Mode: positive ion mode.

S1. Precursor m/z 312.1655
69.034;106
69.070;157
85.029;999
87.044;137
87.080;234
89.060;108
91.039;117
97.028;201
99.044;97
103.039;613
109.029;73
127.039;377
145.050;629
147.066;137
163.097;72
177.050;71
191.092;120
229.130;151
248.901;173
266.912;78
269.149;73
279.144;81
Fragment formulas: 145.050 C6H9O4+, 103.039 C4H7O3+, 85.029 C4H5O2+. Ion C12H26NO8+, likely [M+NH4]+ of C12H22O8; structure open. Elutes at 1.8 min.

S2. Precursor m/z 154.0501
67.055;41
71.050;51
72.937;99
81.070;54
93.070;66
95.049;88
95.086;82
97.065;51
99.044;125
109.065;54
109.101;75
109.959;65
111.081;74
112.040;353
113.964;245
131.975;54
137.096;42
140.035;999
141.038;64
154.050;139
Main product ions: 140.035 C6H6NO3+, 112.040 C5H6NO2+, 99.044 C5H7O2+, 95.049 C6H7O+. Ion C7H8NO3+, likely [M+H]+ of C7H7NO3; structure open. Elutes at 1.8 min.

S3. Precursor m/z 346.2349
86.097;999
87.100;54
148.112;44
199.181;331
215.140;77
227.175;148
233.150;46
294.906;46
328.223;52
Ion C16H32N3O5+, likely [M+H]+ of C16H31N3O5; structure open. Elutes at 1.8 min.

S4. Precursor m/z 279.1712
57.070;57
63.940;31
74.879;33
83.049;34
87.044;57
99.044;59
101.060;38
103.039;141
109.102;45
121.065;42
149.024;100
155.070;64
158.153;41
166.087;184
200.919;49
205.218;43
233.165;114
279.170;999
Main product ions: 233.165 C14H21N2O+, 166.087 C9H12NO2+, 103.039 C4H7O3+. Ion formula probably C15H23N2O3+. Elutes at 1.8 min.

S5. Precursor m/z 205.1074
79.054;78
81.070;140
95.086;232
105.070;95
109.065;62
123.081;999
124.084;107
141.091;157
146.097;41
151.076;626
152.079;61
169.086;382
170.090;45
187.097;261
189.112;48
Fragment formulas: 169.086 C9H13O3+, 151.076 C9H11O2+, 123.081 C8H11O+. Ion C9H17O5+, likely [M+H]+ of C9H16O5; structure open. Elutes at 1.8 min.

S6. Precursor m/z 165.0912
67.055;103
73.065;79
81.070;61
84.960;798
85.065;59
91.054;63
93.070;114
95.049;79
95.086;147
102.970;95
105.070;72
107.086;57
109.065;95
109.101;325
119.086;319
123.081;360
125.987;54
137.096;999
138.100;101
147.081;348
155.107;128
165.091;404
Fragments: 147.081 C10H11O+, 137.096 C9H13O+, 123.081 C8H11O+. Composition C10H13O2+; not identified further. Possibly formed in the source. Elutes at 1.9 min.

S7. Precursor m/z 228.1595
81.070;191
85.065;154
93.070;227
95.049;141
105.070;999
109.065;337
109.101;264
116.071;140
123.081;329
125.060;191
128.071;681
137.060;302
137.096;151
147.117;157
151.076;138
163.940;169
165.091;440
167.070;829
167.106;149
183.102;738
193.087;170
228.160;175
Fragments: 183.102 C10H15O3+, 105.070 C8H9+. Composition C12H22NO3+; not identified further. Elutes at 1.9 min.

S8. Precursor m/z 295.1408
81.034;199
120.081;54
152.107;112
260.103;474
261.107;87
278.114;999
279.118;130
Ion C13H19N4O4+, likely [M+NH4]+ of C13H15N3O4; structure open. Elutes at 1.9 min.

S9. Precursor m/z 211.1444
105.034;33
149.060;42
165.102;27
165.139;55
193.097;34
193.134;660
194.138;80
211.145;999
Main product ions: 193.134 C11H17N2O+, 165.139 C10H17N2+, 165.102 C9H13N2O+, 105.034 C7H5O+. Composition C11H19N2O2+; not identified further. Elutes at 1.9 min.

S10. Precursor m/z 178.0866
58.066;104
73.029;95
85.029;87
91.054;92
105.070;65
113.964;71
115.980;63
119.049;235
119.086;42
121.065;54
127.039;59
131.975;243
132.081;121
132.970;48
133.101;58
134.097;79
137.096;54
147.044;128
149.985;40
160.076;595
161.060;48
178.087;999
Assigned ions: 160.076 C10H10NO+, 147.044 C9H7O2+, 119.049 C8H7O+. Composition C10H12NO2+; not identified further. Elutes at 2.0 min.

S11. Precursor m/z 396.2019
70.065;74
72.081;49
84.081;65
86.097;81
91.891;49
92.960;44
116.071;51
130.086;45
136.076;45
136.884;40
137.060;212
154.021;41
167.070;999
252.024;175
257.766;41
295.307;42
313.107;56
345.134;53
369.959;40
Ion C20H30NO7+, likely [M+NH4]+ of C20H26O7; structure open. Elutes at 2.0 min.

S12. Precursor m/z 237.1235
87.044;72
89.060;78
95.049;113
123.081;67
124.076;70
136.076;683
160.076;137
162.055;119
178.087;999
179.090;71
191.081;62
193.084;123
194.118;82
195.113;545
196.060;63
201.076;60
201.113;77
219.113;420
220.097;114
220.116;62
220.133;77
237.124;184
Main product ions: 195.113 C10H15N2O2+, 178.087 C10H12NO2+, 136.076 C8H10NO+. Composition C12H17N2O3+; not identified further. Elutes at 2.0 min.

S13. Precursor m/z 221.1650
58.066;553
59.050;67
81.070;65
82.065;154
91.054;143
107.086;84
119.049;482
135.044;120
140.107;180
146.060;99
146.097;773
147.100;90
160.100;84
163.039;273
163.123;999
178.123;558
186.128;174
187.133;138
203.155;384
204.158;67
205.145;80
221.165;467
Peaks explained: 178.123 C11H16NO+, 163.123 C10H15N2+, 146.097 C10H12N+, 58.066 C3H8N+. Ion C13H21N2O+, likely [M+H]+ of C13H20N2O; structure open. Elutes at 2.0 min.

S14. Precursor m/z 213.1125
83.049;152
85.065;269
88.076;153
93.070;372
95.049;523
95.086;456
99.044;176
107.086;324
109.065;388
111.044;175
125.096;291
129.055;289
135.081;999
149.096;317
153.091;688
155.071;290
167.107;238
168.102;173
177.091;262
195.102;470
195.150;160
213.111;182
Main product ions: 195.102 C11H15O3+, 153.091 C9H13O2+, 135.081 C9H11O+, 109.065 C7H9O+, 95.086 C7H11+, 95.049 C6H7O+. Composition C11H17O4+; not identified further. Elutes at 2.1 min.

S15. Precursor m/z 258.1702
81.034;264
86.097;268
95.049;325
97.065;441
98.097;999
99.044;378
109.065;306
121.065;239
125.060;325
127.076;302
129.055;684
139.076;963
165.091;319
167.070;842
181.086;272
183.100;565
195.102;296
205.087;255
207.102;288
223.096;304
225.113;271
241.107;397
Assigned ions: 139.076 C8H11O2+, 129.055 C6H9O3+, 97.065 C6H9O+. Composition C13H24NO4+; not identified further. Elutes at 2.1 min.

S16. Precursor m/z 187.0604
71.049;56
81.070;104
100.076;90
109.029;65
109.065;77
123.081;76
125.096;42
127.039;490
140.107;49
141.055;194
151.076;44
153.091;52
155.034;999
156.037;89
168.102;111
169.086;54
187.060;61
Main product ions: 155.034 C7H7O4+, 141.055 C7H9O3+, 127.039 C6H7O3+, 81.070 C6H9+. Ion C8H11O5+, likely [M+H]+ of C8H10O5; structure open. Elutes at 2.1 min.
Candidates for C8H10O5 [M+H]+, with the chance of each: methyl 2-(3-methoxy-5-oxo-2H-furan-2-yl)acetate, COC(=O)CC1OC(=O)C=C1OC (33%) | methyl 2-(4-hydroxy-3-methyl-5-oxo-2H-furan-2-yl)acetate, COC(=O)CC1OC(=O)C(O)=C1C (4%) | methyl 3-(2,5-dioxooxolan-3-yl)propanoate, COC(=O)CCC1CC(=O)OC1=O (3%) | other (60%)

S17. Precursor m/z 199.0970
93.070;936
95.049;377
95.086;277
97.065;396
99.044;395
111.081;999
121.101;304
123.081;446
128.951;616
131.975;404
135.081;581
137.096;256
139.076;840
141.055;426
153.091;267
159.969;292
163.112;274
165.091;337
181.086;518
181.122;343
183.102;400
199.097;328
Assigned ions: 139.076 C8H11O2+, 135.081 C9H11O+, 111.081 C7H11O+, 93.070 C7H9+. Composition C10H15O4+; not identified further. Elutes at 2.1 min.

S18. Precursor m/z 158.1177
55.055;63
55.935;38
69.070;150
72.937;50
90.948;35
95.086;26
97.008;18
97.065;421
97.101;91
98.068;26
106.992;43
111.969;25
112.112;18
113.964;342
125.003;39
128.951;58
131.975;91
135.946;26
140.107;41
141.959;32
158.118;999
Peaks explained: 140.107 C8H14NO+, 97.101 C7H13+, 97.065 C6H9O+, 95.086 C7H11+, 69.070 C5H9+, 55.055 C4H7+. Composition C8H16NO2+; not identified further. Elutes at 2.2 min.

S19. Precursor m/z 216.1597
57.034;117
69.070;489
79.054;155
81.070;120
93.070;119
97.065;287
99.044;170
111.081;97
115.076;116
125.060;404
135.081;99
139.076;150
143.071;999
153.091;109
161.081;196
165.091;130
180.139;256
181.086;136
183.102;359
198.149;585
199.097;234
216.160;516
Assigned ions: 198.149 C11H20NO2+, 143.071 C7H11O3+, 97.065 C6H9O+, 69.070 C5H9+. Composition C11H22NO3+; not identified further. Elutes at 2.2 min.

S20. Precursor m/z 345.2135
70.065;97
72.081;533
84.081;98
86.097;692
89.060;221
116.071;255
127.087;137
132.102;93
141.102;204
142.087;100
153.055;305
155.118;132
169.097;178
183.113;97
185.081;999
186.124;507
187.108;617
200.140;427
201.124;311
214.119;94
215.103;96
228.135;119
Assigned ions: 187.108 C8H15N2O3+, 185.081 C9H13O4+, 86.097 C5H12N+, 72.081 C4H10N+. Ion C15H29N4O5+, likely [M+H]+ of C15H28N4O5; structure open. Elutes at 2.2 min.

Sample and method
Organism: Homo sapiens
Mass spectrometer: Q Exactive
Study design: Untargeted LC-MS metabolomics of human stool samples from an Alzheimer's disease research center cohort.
Material: stool
Study: U19 Stanford ADRC Samples
